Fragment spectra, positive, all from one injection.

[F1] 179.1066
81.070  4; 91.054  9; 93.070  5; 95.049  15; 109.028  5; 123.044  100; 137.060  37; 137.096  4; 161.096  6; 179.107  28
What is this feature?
The ion is C11H15O2+. Elutes at 534 s.
Assigned peaks: 179.107 C11H15O2+ (precursor) | 161.096 C11H13O+ (H2O lost) | 137.096 C9H13O+ (C2H2O lost) | 137.060 C8H9O2+ (C3H6 lost) | 123.044 C7H7O2+ (C4H8 lost) | 109.028 C6H5O2+ (C5H10 lost) | 95.049 C6H7O+ (C5H8O lost) | 93.070 C7H9+ (C4H6O2 lost) | 91.054 C7H7+ (C4H8O2 lost) | 81.070 C6H9+ (C5H6O2 lost)

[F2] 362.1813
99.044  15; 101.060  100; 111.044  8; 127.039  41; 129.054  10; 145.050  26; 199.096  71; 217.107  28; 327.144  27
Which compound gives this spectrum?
Ion C16H28NO8+, likely [M+NH4]+ of C16H24O8; structure open. Elutes at 551 s.
Assigned peaks: 327.144 C16H23O7+ (H2O + NH3 lost) | 217.107 C10H17O5+ | 199.096 C10H15O4+ | 145.050 C6H9O4+ | 129.054 C6H9O3+ | 127.039 C6H7O3+ | 111.044 C6H7O2+ | 101.060 C5H9O2+ | 99.044 C5H7O2+

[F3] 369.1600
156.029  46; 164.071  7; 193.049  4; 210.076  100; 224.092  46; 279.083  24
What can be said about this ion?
Not annotated. Elutes at 514 s.

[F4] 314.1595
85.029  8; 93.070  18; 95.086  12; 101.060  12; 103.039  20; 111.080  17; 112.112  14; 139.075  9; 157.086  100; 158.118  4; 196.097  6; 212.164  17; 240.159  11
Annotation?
The ion is C15H24NO6+. Elutes at 528 s.
Assigned peaks: 240.159 C13H22NO3+ (C2H2O3 lost) | 212.164 C12H22NO2+ | 196.097 C10H14NO3+ | 158.118 C8H16NO2+ | 157.086 C8H13O3+ | 139.075 C8H11O2+ | 112.112 C7H14N+ | 111.080 C7H11O+ | 103.039 C4H7O3+ | 101.060 C5H9O2+ | 95.086 C7H11+ | 93.070 C7H9+ | 85.029 C4H5O2+

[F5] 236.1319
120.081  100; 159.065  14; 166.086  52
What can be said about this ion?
Unknown. Elutes at 539 s.

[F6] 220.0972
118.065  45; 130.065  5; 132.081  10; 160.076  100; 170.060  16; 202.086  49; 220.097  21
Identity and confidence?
The ion is C12H14NO3+. Likely class: Indoles and derivatives. Elutes at 537 s.
Assigned peaks: 220.097 C12H14NO3+ (precursor) | 202.086 C12H12NO2+ (H2O lost) | 170.060 C11H8NO+ (CH6O2 lost) | 160.076 C10H10NO+ (C2H4O2 lost) | 132.081 C9H10N+ (C3H4O3 lost) | 130.065 C9H8N+ (C3H6O3 lost) | 118.065 C8H8N+

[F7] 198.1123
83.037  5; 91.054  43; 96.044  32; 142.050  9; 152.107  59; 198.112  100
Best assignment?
The ion is C10H16NO3+. Likely class: Carboxylic acids and derivatives. Possibly formed in the source. Elutes at 522 s.
Assigned peaks: 198.112 C10H16NO3+ (precursor) | 152.107 C9H14NO+ (CH2O2 lost) | 142.050 C6H8NO3+ (C4H8 lost) | 96.044 C5H6NO+ | 91.054 C7H7+

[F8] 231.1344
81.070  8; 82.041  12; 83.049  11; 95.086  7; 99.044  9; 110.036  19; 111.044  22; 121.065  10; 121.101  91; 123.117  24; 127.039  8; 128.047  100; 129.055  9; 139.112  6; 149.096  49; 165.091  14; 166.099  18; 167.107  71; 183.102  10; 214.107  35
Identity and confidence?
Ion C10H19N2O4+, likely [M+NH4]+ of C10H15NO4; structure open. Elutes at 533 s.
Assigned peaks: 214.107 C10H16NO4+ (NH3 lost) | 139.112 C9H15O+ (CH4N2O3 lost) | 129.055 C6H9O3+ | 127.039 C6H7O3+ | 123.117 C9H15+ | 121.101 C9H13+ | 121.065 C8H9O+ | 111.044 C6H7O2+ | 110.036 C6H6O2+• | 99.044 C5H7O2+ | 95.086 C7H11+ | 83.049 C5H7O+ | 81.070 C6H9+

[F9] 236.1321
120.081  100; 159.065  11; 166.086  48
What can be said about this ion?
Not annotated. Elutes at 534 s.

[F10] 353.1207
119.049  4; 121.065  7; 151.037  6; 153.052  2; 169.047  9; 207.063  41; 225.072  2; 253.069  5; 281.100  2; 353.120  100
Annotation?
Ion C15H22NaO8+, likely [M+Na]+ of C15H22O8; structure open. Elutes at 531 s.
Assigned peaks: 353.120 C15H22NaO8+ (precursor) | 281.100 C12H18NaO6+ (C3H4O2 lost) | 253.069 C10H14NaO6+ | 207.063 C9H12NaO4+ | 169.047 C6H10NaO4+ | 153.052 C6H10NaO3+ | 151.037 C6H8NaO3+ | 121.065 C8H9O+ | 119.049 C8H7O+

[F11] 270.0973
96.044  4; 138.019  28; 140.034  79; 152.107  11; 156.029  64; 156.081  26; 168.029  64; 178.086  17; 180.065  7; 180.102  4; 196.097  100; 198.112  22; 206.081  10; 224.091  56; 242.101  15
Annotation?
Ion C12H16NO6+, likely [M+H]+ of C12H15NO6; structure open. Likely class: Carboxylic acids and derivatives. Elutes at 516 s.
Assigned peaks: 224.091 C11H14NO4+ (CH2O2 lost) | 206.081 C11H12NO3+ (CH2O2 + H2O lost) | 198.112 C10H16NO3+ (C2O3 lost) | 196.097 C10H14NO3+ (C2H2O3 lost) | 180.102 C10H14NO2+ (C2H2O4 lost) | 180.065 C9H10NO3+ (C3H6O3 lost) | 178.086 C10H12NO2+ (C2H4O4 lost) | 168.029 C7H6NO4+ | 156.081 C11H10N+ | 156.029 C6H6NO4+ | 152.107 C9H14NO+ | 140.034 C6H6NO3+ | 138.019 C6H4NO3+ | 96.044 C5H6NO+
Possible structures for C12H15NO6 [M+H]+ (probability): CC(C)CC(C(=O)O)N1C(=O)C=C(C(=O)O)CC1=O 18% | not listed 82%

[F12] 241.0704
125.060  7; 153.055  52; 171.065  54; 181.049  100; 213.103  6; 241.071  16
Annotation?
Ion C11H13O6+, likely [M+H]+ of C11H12O6; structure open. Elutes at 533 s.
Assigned peaks: 241.071 C11H13O6+ (precursor) | 181.049 C9H9O4+ (C2H4O2 lost) | 171.065 C8H11O4+ (C3H2O2 lost) | 153.055 C8H9O3+ (C3H4O3 lost) | 125.060 C7H9O2+

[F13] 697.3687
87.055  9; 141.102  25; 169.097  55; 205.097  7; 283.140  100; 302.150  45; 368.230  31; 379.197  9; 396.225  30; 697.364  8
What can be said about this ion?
Ion C34H49N8O8+, likely [M+H]+ of C34H48N8O8; structure open. Likely class: Polypeptides. Elutes at 515 s.
Assigned peaks: 697.364 C34H49N8O8+ (precursor) | 396.225 C18H30N5O5+ | 302.150 C16H20N3O3+ | 205.097 C11H13N2O2+ | 169.097 C8H13N2O2+ | 141.102 C7H13N2O+ | 87.055 C3H7N2O+
Possible structures for C34H48N8O8 [M+H]+ (probability): CCC(C)C(NC(=O)C(CC(N)=O)NC(=O)C(C)NC(=O)C1CCCN1)C(=O)N1CCCC1C(=O)NC(Cc1c[nH]c2ccccc12)C(=O)O (in silico) 17% | not listed 83%

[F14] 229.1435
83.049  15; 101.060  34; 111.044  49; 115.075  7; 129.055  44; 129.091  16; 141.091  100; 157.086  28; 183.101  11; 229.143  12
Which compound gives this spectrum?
The ion is C12H21O4+. Elutes at 528 s.
Assigned peaks: 229.143 C12H21O4+ (precursor) | 183.101 C10H15O3+ (C2H6O lost) | 157.086 C8H13O3+ (C4H8O lost) | 141.091 C8H13O2+ (C4H8O2 lost) | 129.091 C7H13O2+ | 129.055 C6H9O3+ | 115.075 C6H11O2+ | 111.044 C6H7O2+ | 101.060 C5H9O2+ | 83.049 C5H7O+

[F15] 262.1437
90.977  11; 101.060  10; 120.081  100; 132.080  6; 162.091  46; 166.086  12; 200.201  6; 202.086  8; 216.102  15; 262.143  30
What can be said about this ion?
Ion C15H20NO3+, likely [M+H]+ of C15H19NO3; structure open. Likely class: Carboxylic acids and derivatives. Elutes at 518 s.
Assigned peaks: 262.143 C15H20NO3+ (precursor) | 216.102 C13H14NO2+ (C2H6O lost) | 202.086 C12H12NO2+ (C3H8O lost) | 166.086 C9H12NO2+ (C6H8O lost) | 162.091 C10H12NO+ | 132.080 C9H10N+ | 120.081 C8H10N+ | 101.060 C5H9O2+

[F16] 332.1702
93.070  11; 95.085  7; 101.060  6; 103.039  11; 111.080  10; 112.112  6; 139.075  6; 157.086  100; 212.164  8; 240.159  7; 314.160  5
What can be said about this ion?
The ion is C15H26NO7+. Elutes at 529 s.
Assigned peaks: 314.160 C15H24NO6+ (H2O lost) | 240.159 C13H22NO3+ (C2H4O4 lost) | 212.164 C12H22NO2+ | 157.086 C8H13O3+ | 139.075 C8H11O2+ | 112.112 C7H14N+ | 111.080 C7H11O+ | 103.039 C4H7O3+ | 101.060 C5H9O2+ | 95.085 C7H11+ | 93.070 C7H9+

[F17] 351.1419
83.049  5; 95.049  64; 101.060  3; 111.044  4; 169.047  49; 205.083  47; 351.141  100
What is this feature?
Ion C16H24NaO7+, likely [M+Na]+ of C16H24O7; structure open. Elutes at 517 s.
Assigned peaks: 351.141 C16H24NaO7+ (precursor) | 205.083 C10H14NaO3+ | 169.047 C6H10NaO4+ | 111.044 C6H7O2+ | 101.060 C5H9O2+ | 95.049 C6H7O+ | 83.049 C5H7O+

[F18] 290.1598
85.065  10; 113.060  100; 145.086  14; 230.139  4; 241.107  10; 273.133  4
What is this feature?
The ion is C13H24NO6+. Elutes at 520 s.
Assigned peaks: 273.133 C13H21O6+ (NH3 lost) | 241.107 C12H17O5+ (CH7NO lost) | 230.139 C11H20NO4+ (C2H4O2 lost) | 145.086 C7H13O3+ | 113.060 C6H9O2+ | 85.065 C5H9O+

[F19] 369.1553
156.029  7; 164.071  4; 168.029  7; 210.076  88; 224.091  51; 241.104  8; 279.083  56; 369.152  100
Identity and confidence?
No confident match or formula. Elutes at 519 s.

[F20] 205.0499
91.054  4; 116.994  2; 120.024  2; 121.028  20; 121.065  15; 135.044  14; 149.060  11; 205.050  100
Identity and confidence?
Ion C11H9O4+, likely [M+H]+ of C11H8O4; structure open. Elutes at 545 s.
Assigned peaks: 205.050 C11H9O4+ (precursor) | 149.060 C9H9O2+ (C2O2 lost) | 135.044 C8H7O2+ (C3H2O2 lost) | 121.065 C8H9O+ (C3O3 lost) | 121.028 C7H5O2+ (C4H4O2 lost) | 91.054 C7H7+
Possible structures for C11H8O4 [M+H]+ (probability): 3-hydroxy-2-(4-hydroxyphenyl)pyran-4-one, O=c1ccoc(-c2ccc(O)cc2)c1O 5% | 6-[(E)-2-(furan-2-yl)ethenyl]-4-hydroxypyran-2-one, O=c1cc(O)cc(C=Cc2ccco2)o1 5% | not listed 90%

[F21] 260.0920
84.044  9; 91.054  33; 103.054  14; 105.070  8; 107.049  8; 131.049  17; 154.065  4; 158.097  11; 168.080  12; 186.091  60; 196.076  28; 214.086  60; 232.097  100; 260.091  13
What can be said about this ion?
Ion C14H14NO4+, likely [M+H]+ of C14H13NO4; structure open. Elutes at 532 s.
Assigned peaks: 260.091 C14H14NO4+ (precursor) | 232.097 C13H14NO3+ (CO lost) | 214.086 C13H12NO2+ (CH2O2 lost) | 196.076 C13H10NO+ (CH2O2 + H2O lost) | 186.091 C12H12NO+ (C2H2O3 lost) | 168.080 C12H10N+ (C2H4O4 lost) | 158.097 C11H12N+ | 154.065 C11H8N+ | 131.049 C9H7O+ | 107.049 C7H7O+ | 105.070 C8H9+ | 103.054 C8H7+ | 91.054 C7H7+ | 84.044 C4H6NO+

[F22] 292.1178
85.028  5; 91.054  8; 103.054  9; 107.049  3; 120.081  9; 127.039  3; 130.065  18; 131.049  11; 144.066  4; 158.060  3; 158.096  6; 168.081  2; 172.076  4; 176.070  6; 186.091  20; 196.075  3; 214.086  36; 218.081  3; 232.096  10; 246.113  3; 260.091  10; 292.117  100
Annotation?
The ion is C15H18NO5+. Likely class: Carboxylic acids and derivatives. Elutes at 516 s.
Assigned peaks: 292.117 C15H18NO5+ (precursor) | 260.091 C14H14NO4+ (CH4O lost) | 246.113 C14H16NO3+ (CH2O2 lost) | 232.096 C13H14NO3+ (C2H4O2 lost) | 218.081 C12H12NO3+ (C3H6O2 lost) | 214.086 C13H12NO2+ (C2H6O3 lost) | 196.075 C13H10NO+ (C2H8O4 lost) | 186.091 C12H12NO+ | 176.070 C10H10NO2+ | 172.076 C11H10NO+ | 168.081 C12H10N+ | 158.096 C11H12N+ | 158.060 C10H8NO+ | 144.066 C6H10NO3+ | 131.049 C9H7O+ | 130.065 C9H8N+ | 127.039 C6H7O3+ | 120.081 C8H10N+ | 107.049 C7H7O+ | 103.054 C8H7+ | 91.054 C7H7+ | 85.028 C4H5O2+

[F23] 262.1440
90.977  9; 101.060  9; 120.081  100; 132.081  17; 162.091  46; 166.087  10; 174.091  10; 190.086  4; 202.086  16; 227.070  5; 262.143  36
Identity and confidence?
Ion C15H20NO3+, likely [M+H]+ of C15H19NO3; structure open. Likely class: Carboxylic acids and derivatives. Elutes at 544 s.
Assigned peaks: 262.143 C15H20NO3+ (precursor) | 202.086 C12H12NO2+ (C3H8O lost) | 190.086 C11H12NO2+ (C4H8O lost) | 174.091 C11H12NO+ (C4H8O2 lost) | 166.087 C9H12NO2+ (C6H8O lost) | 162.091 C10H12NO+ | 132.081 C9H10N+ | 120.081 C8H10N+ | 101.060 C5H9O2+

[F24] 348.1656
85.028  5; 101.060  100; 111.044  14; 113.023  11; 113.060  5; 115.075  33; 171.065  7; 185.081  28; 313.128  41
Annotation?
Ion C15H26NO8+, likely [M+NH4]+ of C15H22O8; structure open. Elutes at 525 s.
Assigned peaks: 313.128 C15H21O7+ (H2O + NH3 lost) | 185.081 C9H13O4+ | 171.065 C8H11O4+ | 115.075 C6H11O2+ | 113.060 C6H9O2+ | 113.023 C5H5O3+ | 111.044 C6H7O2+ | 101.060 C5H9O2+ | 85.028 C4H5O2+

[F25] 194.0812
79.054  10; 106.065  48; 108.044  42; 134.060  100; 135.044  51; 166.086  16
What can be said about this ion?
The ion is C10H12NO3+. Elutes at 519 s.
Assigned peaks: 166.086 C9H12NO2+ (CO lost) | 135.044 C8H7O2+ (C2H5NO lost) | 134.060 C8H8NO+ (C2H4O2 lost) | 108.044 C6H6NO+ (C4H6O2 lost) | 106.065 C7H8N+ (C3H4O3 lost) | 79.054 C6H7+

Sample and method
Source: Serratia plymuthica
Acquired on: Q-Exactive
Preparation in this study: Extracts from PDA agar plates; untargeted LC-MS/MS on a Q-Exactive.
Medium: PDA agar
Treatment: monoculture
Project: Fusarium - Serratia Interaction
